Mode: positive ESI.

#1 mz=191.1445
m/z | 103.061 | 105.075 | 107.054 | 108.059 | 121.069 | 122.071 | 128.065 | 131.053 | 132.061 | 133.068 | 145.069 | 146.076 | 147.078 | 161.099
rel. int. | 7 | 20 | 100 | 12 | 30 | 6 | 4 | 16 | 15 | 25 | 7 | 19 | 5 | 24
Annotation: Not annotated. RT = 5.2 min

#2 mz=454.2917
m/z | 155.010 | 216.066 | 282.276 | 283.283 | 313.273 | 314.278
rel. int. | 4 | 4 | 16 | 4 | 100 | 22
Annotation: Lipid: LPE 16:0 (C21H44NO7P, [M+H]+). RT = 5.9 min

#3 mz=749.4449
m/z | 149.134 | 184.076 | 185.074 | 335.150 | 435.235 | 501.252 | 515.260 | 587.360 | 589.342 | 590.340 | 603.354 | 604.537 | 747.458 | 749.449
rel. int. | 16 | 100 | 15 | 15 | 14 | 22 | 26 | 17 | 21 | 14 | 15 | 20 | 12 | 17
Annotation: No confident match or formula. RT = 6.8 min

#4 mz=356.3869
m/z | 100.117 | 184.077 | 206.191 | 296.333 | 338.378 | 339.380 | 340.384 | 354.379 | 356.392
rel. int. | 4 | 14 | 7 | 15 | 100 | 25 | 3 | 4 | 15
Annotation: Ion C23H50NO+, likely [M+H]+ of C23H49NO; structure open. RT = 7.2 min.
Fragment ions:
  356.392 precursor
  338.378 C23H48N+ loss of H2O
  296.333 C20H42N+ loss of C3H8O

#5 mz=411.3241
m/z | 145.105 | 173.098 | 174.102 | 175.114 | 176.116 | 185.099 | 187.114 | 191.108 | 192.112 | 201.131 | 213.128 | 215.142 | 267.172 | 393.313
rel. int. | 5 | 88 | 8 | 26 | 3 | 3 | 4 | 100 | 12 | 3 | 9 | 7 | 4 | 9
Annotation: Ion C28H43O2+, likely [M+H]+ of C28H42O2; structure open. Likely class: Steroids and steroid derivatives. RT = 7.7 min.
Fragment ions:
  213.128 C15H17O+
  191.108 C12H15O2+
  175.114 C12H15O+
  173.098 C12H13O+
Candidates, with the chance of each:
  C=C(CCC(C)C1CCC2C3=C(CCC21C)C1(C)CCC(O)CC1=CC3=O)C(C)C as [M+H]+ (in silico): 0.18
  Ergosterol peroxide, CC(C)C(C)C=CC(C)C1CCC2C1(C)CCC1C23C=CC2(CC(O)CCC12C)OO3 as [M+H-H2O]+: 0.13
  something else: 0.69

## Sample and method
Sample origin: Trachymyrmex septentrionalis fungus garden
Mass spectrometer: maXis
Material: fungus garden
Extract: dichloromethane:methanol 2:1
Treatment: untreated (dry)
Time: day 2
Project: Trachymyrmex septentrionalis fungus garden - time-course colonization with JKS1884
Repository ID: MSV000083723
